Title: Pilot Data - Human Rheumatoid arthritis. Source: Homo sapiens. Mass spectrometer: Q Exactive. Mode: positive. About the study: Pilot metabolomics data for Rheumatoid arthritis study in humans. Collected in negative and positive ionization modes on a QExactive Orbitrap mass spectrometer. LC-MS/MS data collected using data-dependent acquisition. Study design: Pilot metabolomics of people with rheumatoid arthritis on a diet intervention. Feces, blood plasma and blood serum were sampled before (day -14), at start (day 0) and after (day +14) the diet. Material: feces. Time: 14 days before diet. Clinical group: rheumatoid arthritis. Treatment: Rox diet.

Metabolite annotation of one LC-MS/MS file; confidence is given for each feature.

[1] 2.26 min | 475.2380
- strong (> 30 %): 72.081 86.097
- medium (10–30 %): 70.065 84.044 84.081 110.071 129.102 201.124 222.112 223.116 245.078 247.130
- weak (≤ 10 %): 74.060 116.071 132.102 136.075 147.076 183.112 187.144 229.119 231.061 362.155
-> Ion C20H35N4O9+, likely [M+H]+ of C20H34N4O9; structure open. Likely class: Polypeptides. (p = 0.96).
Peak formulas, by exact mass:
70.065 C4H8N+
72.081 C4H10N+
74.060 C3H8NO+
84.044 C4H6NO+
84.081 C5H10N+
86.097 C5H12N+
110.071 C5H8N3+
116.071 C5H10NO2+
129.102 C6H13N2O+
132.102 C6H14NO2+
136.075 C8H10NO+
147.076 C5H11N2O3+
183.112 C9H15N2O2+
187.144 C9H19N2O2+
201.124 C9H17N2O3+
222.112 C12H16NO3+
229.119 C10H17N2O4+
231.061 C8H11N2O6+
245.078 C9H13N2O6+
247.130 C10H19N2O5+
362.155 C14H24N3O8+ (C6H11NO lost)

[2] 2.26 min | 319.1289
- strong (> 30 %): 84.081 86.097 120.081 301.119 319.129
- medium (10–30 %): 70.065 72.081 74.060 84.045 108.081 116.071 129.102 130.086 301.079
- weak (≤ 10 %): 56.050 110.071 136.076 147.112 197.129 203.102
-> Ion formula probably C16H19N2O5+. This ion alone may not settle the call. (p = 0.61).
Peak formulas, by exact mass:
56.050 C3H6N+
70.065 C4H8N+
72.081 C4H10N+
74.060 C3H8NO+
84.045 C4H6NO+
84.081 C5H10N+
86.097 C5H12N+
108.081 C7H10N+
116.071 C5H10NO2+
120.081 C8H10N+ (C8H9NO5 lost)
129.102 C6H13N2O+ (C10H6O4 lost)
130.086 C6H12NO2+ (C10H7NO3 lost)
136.076 C8H10NO+ (C8H9NO4 lost)
203.102 C8H15N2O4+ (C8H4O lost)
301.119 C16H17N2O4+ (H2O lost)
319.129 C16H19N2O5+ (precursor)

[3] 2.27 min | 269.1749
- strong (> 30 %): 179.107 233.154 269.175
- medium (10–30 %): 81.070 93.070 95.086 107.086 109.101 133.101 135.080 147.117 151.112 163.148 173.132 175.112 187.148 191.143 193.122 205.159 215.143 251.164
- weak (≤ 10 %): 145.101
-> Ion C15H25O4+, likely [M+H]+ of C15H24O4; structure open. (p = 0.89).
Peak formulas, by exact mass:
81.070 C6H9+ (C9H16O4 lost)
93.070 C7H9+ (C8H16O4 lost)
95.086 C7H11+ (C8H14O4 lost)
107.086 C8H11+ (C7H14O4 lost)
109.101 C8H13+ (C7H12O4 lost)
133.101 C10H13+ (C5H12O4 lost)
135.080 C9H11O+ (C6H14O3 lost)
145.101 C11H13+ (C4H12O4 lost)
147.117 C11H15+ (C4H10O4 lost)
151.112 C10H15O+ (C5H10O3 lost)
163.148 C12H19+ (C3H6O4 lost)
173.132 C13H17+ (C2H8O4 lost)
175.112 C12H15O+ (C3H10O3 lost)
179.107 C11H15O2+ (C4H10O2 lost)
187.148 C14H19+ (CH6O4 lost)
191.143 C13H19O+ (C2H6O3 lost)
193.122 C12H17O2+ (C3H8O2 lost)
205.159 C14H21O+ (CH2O2 + H2O lost)
215.143 C15H19O+ (3 H2O lost)
233.154 C15H21O2+ (2 H2O lost)
251.164 C15H23O3+ (H2O lost)
269.175 C15H25O4+ (precursor)
Ranked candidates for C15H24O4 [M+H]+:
Deoxydihydro-artemisinin, CC1CCC2C(C)C(O)OC3OC4(C)CCC1C32O4: 10%
CC1CCC2C(C)COC3OC4(C)CCC1C32OO4: 3%
other: 87%

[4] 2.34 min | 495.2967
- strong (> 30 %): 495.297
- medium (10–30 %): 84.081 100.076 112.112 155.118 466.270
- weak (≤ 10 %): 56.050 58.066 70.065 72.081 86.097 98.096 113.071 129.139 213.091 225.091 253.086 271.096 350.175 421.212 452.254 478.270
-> Ion C28H39N4O4+, likely [M+H]+ of C28H38N4O4; structure open. Likely class: Macrolactams. (p = 0.98).
Peak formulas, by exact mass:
56.050 C3H6N+
58.066 C3H8N+
70.065 C4H8N+
72.081 C4H10N+
84.081 C5H10N+
86.097 C5H12N+
98.096 C6H12N+
100.076 C5H10NO+
112.112 C7H14N+
113.071 C5H9N2O+
129.139 C7H17N2+
155.118 C8H15N2O+
213.091 C14H13O2+
225.091 C15H13O2+
253.086 C16H13O3+
271.096 C16H15O4+
350.175 C22H24NO3+ (C6H15N3O lost)
421.212 C25H29N2O4+ (C3H10N2 lost)
452.254 C26H34N3O4+ (C2H5N lost)
466.270 C27H36N3O4+ (CH3N lost)
478.270 C28H36N3O4+ (NH3 lost)
495.297 C28H39N4O4+ (precursor)
Ranked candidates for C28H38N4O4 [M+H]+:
O=C1CC2NCCCNCCCCN(CCCN1)C(=O)CCc1ccc(O)c(c1)Oc1ccc2cc1 (in silico): 18%
other: 82%

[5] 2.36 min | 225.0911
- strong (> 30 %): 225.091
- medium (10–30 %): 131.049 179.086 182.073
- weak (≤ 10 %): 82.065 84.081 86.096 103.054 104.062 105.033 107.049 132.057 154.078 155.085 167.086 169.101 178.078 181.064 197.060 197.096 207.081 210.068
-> The ion is best explained as C15H13O2+.
Peak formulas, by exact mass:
103.054 C8H7+ (C7H6O2 lost)
104.062 C8H8+•
105.033 C7H5O+ (C8H8O lost)
107.049 C7H7O+ (C8H6O lost)
131.049 C9H7O+ (C6H6O lost)
132.057 C9H8O+•
154.078 C12H10+•
155.085 C12H11+ (C3H2O2 lost)
167.086 C13H11+ (C2H2O2 lost)
169.101 C13H13+ (C2O2 lost)
178.078 C14H10+•
179.086 C14H11+ (CH2O2 lost)
181.064 C13H9O+ (C2H4O lost)
182.073 C13H10O+•
197.060 C13H9O2+ (C2H4 lost)
197.096 C14H13O+ (CO lost)
207.081 C15H11O+ (H2O lost)
210.068 C14H10O2+•
225.091 C15H13O2+ (precursor)

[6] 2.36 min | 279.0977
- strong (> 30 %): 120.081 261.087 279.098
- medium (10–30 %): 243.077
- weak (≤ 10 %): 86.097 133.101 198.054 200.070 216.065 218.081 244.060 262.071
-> Composition C13H15N2O5+; not identified further. (p = 0.99).
Peak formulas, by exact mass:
120.081 C8H10N+ (C5H5NO5 lost)
133.101 C10H13+ (C3H2N2O5 lost)
218.081 C12H12NO3+ (CH3NO2 lost)
243.077 C13H11N2O3+ (2 H2O lost)
244.060 C13H10NO4+ (H2O + NH3 lost)
261.087 C13H13N2O4+ (H2O lost)
262.071 C13H12NO5+ (NH3 lost)
279.098 C13H15N2O5+ (precursor)

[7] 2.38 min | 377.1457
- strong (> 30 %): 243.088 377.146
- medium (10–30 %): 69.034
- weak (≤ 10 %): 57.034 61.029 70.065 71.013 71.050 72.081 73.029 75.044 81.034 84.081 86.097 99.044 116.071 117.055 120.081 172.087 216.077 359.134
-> Putatively Riboflavin (C17H20N4O6, [M+H]+): Cc1cc2nc3c(=O)[nH]c(=O)nc-3n(CC(O)C(O)C(O)CO)c2cc1C. Compound class: Pteridines and derivatives.
Peak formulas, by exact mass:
57.034 C3H5O+
61.029 C2H5O2+
69.034 C4H5O+
71.013 C3H3O2+
71.050 C4H7O+
73.029 C3H5O2+
75.044 C3H7O2+
81.034 C5H5O+
99.044 C5H7O2+
117.055 C5H9O3+
172.087 C10H10N3+
216.077 C11H10N3O2+ (C6H11NO4 lost)
243.088 C12H11N4O2+ (*n1c2nc(=O)[nH]c(=O)c-2nc2cc(C)c(C)cc21)
359.134 C17H19N4O5+ (H2O lost)
377.146 C17H21N4O6+ (precursor)

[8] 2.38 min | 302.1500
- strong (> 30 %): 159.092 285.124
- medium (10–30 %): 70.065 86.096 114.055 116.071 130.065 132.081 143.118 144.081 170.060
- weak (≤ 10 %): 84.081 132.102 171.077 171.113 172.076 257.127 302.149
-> Level 3: C16H19N3O3 | [M+H]+ | trp-pro or isomer | NC(Cc1c[nH]c2ccccc12)C(=O)N1CCCC1C(=O)O. (Carboxylic acids and derivatives).
Peak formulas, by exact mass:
132.081 C9H10N+ (C7H10N2O3 lost)
144.081 C10H10N+ (C6H10N2O3 lost)
159.092 C10H11N2+ (C6H9NO3 lost)
170.060 C11H8NO+ (C5H12N2O2 lost)
285.124 C16H17N2O3+ (NH3 lost)
302.149 C16H20N3O3+ (precursor)

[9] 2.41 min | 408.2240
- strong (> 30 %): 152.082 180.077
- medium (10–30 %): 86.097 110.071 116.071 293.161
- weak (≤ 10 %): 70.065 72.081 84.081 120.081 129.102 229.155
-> Ion C19H30N5O5+, likely [M+H]+ of C19H29N5O5; structure open. (p = 0.99).
Peak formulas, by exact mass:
70.065 C4H8N+
72.081 C4H10N+
84.081 C5H10N+
86.097 C5H12N+
110.071 C5H8N3+
116.071 C5H10NO2+
120.081 C8H10N+
129.102 C6H13N2O+
152.082 C7H10N3O+
180.077 C8H10N3O2+
229.155 C11H21N2O3+ (C8H9N3O2 lost)
293.161 C14H21N4O3+ (C5H9NO2 lost)
Ranked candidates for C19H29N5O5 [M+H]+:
CC(=O)NC(Cc1cnc[nH]1)C(=O)NC(CC(C)C)C(=O)N1CCCC1C(=O)O (in silico): 13%
CCC(C)C(NC(=O)C(Cc1cnc[nH]1)NC(C)=O)C(=O)N1CCCC1C(=O)O (in silico): 6%
other: 81%

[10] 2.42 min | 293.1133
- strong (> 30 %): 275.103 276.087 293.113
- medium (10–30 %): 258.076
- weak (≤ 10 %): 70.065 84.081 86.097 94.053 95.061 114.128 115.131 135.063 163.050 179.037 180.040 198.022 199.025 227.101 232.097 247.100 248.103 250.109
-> Composition C14H17N2O5+; not identified further. (p = 0.99).
Peak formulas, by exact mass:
70.065 C4H8N+
84.081 C5H10N+
86.097 C5H12N+
163.050 C8H7N2O2+ (C6H10O3 lost)
232.097 C13H14NO3+ (CH3NO2 lost)
258.076 C14H12NO4+ (H2O + NH3 lost)
275.103 C14H15N2O4+ (H2O lost)
276.087 C14H14NO5+ (NH3 lost)
293.113 C14H17N2O5+ (precursor)

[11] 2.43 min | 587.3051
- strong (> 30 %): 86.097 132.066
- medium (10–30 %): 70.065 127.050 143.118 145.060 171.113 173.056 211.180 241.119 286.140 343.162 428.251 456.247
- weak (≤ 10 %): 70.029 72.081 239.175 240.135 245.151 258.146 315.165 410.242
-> Ion C25H43N6O10+, likely [M+H]+ of C25H42N6O10; structure open. (p = 0.97).
Peak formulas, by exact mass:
70.029 C3H4NO+
70.065 C4H8N+
72.081 C4H10N+
86.097 C5H12N+
127.050 C5H7N2O2+
132.066 C5H10NO3+
143.118 C7H15N2O+
145.060 C5H9N2O3+
171.113 C8H15N2O2+
173.056 C6H9N2O4+
211.180 C12H23N2O+
239.175 C13H23N2O2+
240.135 C11H18N3O3+
245.151 C12H17N6+
286.140 C12H20N3O5+
315.165 C12H27O9+
343.162 C14H23N4O6+

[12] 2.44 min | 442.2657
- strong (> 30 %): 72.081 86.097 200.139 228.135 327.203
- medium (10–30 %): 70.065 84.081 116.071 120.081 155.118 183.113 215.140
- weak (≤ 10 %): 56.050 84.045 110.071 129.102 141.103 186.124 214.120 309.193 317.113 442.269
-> Ion C20H36N5O6+, likely [M+H]+ of C20H35N5O6; structure open. Likely class: Carboxylic acids and derivatives. (p = 0.91).
Peak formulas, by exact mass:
70.065 C4H8N+
72.081 C4H10N+
84.045 C4H6NO+
84.081 C5H10N+
86.097 C5H12N+
110.071 C5H8N3+
116.071 C5H10NO2+
120.081 C8H10N+
129.102 C6H13N2O+
141.103 C7H13N2O+
155.118 C8H15N2O+
183.113 C9H15N2O2+
186.124 C8H16N3O2+
200.139 C9H18N3O2+
215.140 C10H19N2O3+
228.135 C10H18N3O3+
327.203 C15H27N4O4+ (C5H9NO2 lost)
442.269 C20H36N5O6+ (precursor)
Ranked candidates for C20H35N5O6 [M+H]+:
CCC(C)C(NC(=O)C(N)CC(N)=O)C(=O)NC(C(=O)N1CCCC1C(=O)O)C(C)C (in silico): 10%
CC(C)CC(NC(=O)C(N)CC(N)=O)C(=O)NC(C(=O)N1CCCC1C(=O)O)C(C)C (in silico): 3%
other: 87%

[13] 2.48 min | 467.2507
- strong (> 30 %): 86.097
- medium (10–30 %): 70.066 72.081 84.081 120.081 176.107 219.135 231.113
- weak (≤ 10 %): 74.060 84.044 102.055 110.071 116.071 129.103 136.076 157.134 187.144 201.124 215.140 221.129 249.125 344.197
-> Ion C22H35N4O7+, likely [M+H]+ of C22H34N4O7; structure open. Likely class: Polypeptides. (p = 0.98).
Peak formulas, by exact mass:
70.066 C4H8N+
72.081 C4H10N+
84.044 C4H6NO+
84.081 C5H10N+
86.097 C5H12N+
102.055 C4H8NO2+
110.071 C5H8N3+
116.071 C5H10NO2+
120.081 C8H10N+
129.103 C6H13N2O+
136.076 C8H10NO+
157.134 C8H17N2O+
176.107 C11H14NO+
187.144 C9H19N2O2+
215.140 C10H19N2O3+
219.135 C9H19N2O4+
221.129 C12H17N2O2+
231.113 C13H15N2O2+
344.197 C19H26N3O3+ (C3H9NO4 lost)
Ranked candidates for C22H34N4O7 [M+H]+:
CCC(C)C(NC(=O)C(NC(=O)C(N)Cc1ccccc1)C(C)O)C(=O)NC(CO)C(=O)O (in silico): 15%
other: 85%

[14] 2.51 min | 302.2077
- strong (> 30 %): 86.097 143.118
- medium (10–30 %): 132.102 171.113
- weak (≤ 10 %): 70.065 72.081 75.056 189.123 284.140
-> Ion C14H28N3O4+, likely [M+H]+ of C14H27N3O4; structure open. (p = 0.98).
Peak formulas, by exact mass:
70.065 C4H8N+
86.097 C5H12N+
132.102 C6H14NO2+ (C8H14N2O2 lost)
143.118 C7H15N2O+ (C7H13NO3 lost)
171.113 C8H15N2O2+ (C6H13NO2 lost)
189.123 C8H17N2O3+ (C6H11NO lost)
Ranked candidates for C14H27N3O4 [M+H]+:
Gly-Ile-Ile, CCC(C)C(NC(=O)C(NC(=O)CN)C(C)CC)C(=O)O: 17%
Gly-Leu-Ile, CCC(C)C(NC(=O)C(CC(C)C)NC(=O)CN)C(=O)O: 5%
Gly-Ile-Leu, CCC(C)C(NC(=O)CN)C(=O)NC(CC(C)C)C(=O)O: 4%
other: 74%

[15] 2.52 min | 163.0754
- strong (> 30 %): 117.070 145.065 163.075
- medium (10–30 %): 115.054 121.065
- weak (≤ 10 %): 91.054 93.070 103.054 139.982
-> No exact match. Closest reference: 1-acetyl-2,4-dimethoxybenzene, COc1ccc(C(C)=O)c(OC)c1 ([M+H]+ 181.0859), shifted by -18.0106 (-H2O). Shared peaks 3, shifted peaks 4. That gives C10H11O2+. Likely change: water lost: an anhydro form, or an in-source dehydration ion of the same compound. The scaffold is a hypothesis.
Peak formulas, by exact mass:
103.054 C8H7+ (C2H4O2 lost)
117.070 C9H9+ (CH2O2 lost)
121.065 C8H9O+ (C2H2O lost)
145.065 C10H9O+ (H2O lost)
163.075 C10H11O2+ (precursor)

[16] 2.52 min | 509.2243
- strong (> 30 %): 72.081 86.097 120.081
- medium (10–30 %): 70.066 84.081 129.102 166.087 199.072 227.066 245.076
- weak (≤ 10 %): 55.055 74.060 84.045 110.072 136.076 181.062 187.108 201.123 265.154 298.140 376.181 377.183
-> Ion C23H33N4O9+, likely [M+H]+ of C23H32N4O9; structure open. Likely class: Polypeptides. (p = 0.90).
Peak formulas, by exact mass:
55.055 C4H7+
70.066 C4H8N+
72.081 C4H10N+
74.060 C3H8NO+
84.045 C4H6NO+
84.081 C5H10N+
86.097 C5H12N+
110.072 C5H8N3+
120.081 C8H10N+
129.102 C6H13N2O+
136.076 C8H10NO+
166.087 C9H12NO2+
187.108 C8H15N2O3+
199.072 C8H11N2O4+
201.123 C9H17N2O3+
227.066 C9H11N2O5+
245.076 C9H13N2O6+
265.154 C14H21N2O3+
298.140 C13H20N3O5+
377.183 C18H25N4O5+ (C5H8O4 lost)
Ranked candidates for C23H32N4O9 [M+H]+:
CC(C)C(NC(=O)C(CC(=O)O)NC(=O)C(N)CCC(=O)O)C(=O)NC(Cc1ccccc1)C(=O)O (in silico): 17%
other: 83%

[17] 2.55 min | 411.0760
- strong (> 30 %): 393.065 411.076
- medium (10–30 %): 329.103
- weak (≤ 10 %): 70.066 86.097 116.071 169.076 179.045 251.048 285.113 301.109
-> Ion C19H15N4O5S+, likely [M+H]+ of C19H14N4O5S; structure open. (p = 0.97).
Peak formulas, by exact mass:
179.045 C8H7N2O3+
329.103 C19H13N4O2+ (H2O3S lost)
393.065 C19H13N4O4S+ (H2O lost)
411.076 C19H15N4O5S+ (precursor)

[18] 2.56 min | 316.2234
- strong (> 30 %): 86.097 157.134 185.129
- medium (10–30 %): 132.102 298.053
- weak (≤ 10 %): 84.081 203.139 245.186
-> Ion C15H30N3O4+, likely [M+H]+ of C15H29N3O4; structure open. (p = 0.98).
Peak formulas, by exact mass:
84.081 C5H10N+
86.097 C5H12N+
132.102 C6H14NO2+ (C9H16N2O2 lost)
157.134 C8H17N2O+ (C7H13NO3 lost)
185.129 C9H17N2O2+ (C6H13NO2 lost)
245.186 C12H25N2O3+ (C3H5NO lost)
Ranked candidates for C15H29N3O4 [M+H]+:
Ala-Ile-Ile, CCC(C)C(NC(=O)C(NC(=O)C(C)N)C(C)CC)C(=O)O: 8%
Ala-Ile-Leu, CCC(C)C(NC(=O)C(C)N)C(=O)NC(CC(C)C)C(=O)O: 6%
Ala-Leu-Ile, CCC(C)C(NC(=O)C(CC(C)C)NC(=O)C(C)N)C(=O)O: 5%
Ala-Leu-Leu, CC(C)CC(NC(=O)C(CC(C)C)NC(=O)C(C)N)C(=O)O: 3%
other: 78%

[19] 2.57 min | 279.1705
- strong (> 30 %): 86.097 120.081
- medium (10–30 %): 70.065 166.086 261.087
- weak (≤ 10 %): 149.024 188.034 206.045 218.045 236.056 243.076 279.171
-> Tentative: H-Leu-Phe-OH (C15H22N2O3, [M+H]+), CC(C)CC(N)C(=O)NC(Cc1ccccc1)C(=O)O, or a close isomer. (Organic acids and derivatives / Carboxylic acids and derivatives).
Peak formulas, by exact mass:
70.065 C4H8N+
86.097 C5H12N+ (C10H11NO3 lost)
120.081 C8H10N+ (C7H13NO3 lost)
149.024 C8H5O3+ (C7H18N2 lost)
166.086 C9H12NO2+ (C6H11NO lost)
279.171 C15H23N2O3+ (precursor)

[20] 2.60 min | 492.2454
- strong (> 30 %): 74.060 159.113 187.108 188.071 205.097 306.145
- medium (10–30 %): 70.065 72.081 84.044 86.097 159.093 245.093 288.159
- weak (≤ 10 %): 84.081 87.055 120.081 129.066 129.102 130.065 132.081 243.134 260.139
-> Ion C23H34N5O7+, likely [M+H]+ of C23H33N5O7; structure open. (p = 0.99).
Peak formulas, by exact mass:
70.065 C4H8N+
72.081 C4H10N+
74.060 C3H8NO+
84.044 C4H6NO+
84.081 C5H10N+
86.097 C5H12N+
87.055 C3H7N2O+
120.081 C8H10N+
129.066 C5H9N2O2+
129.102 C6H13N2O+
130.065 C9H8N+
132.081 C9H10N+
159.113 C7H15N2O2+
187.108 C8H15N2O3+
188.071 C11H10NO2+
205.097 C11H13N2O2+
243.134 C11H19N2O4+
245.093 C13H13N2O3+
260.139 C14H18N3O2+
288.159 C17H22NO3+
306.145 C15H20N3O4+ (C8H14N2O3 lost)
Ranked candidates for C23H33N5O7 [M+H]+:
CC(C)C(NC(=O)C(N)CO)C(=O)NC(C(=O)NC(Cc1c[nH]c2ccccc12)C(=O)O)C(C)O (in silico): 21%
other: 79%
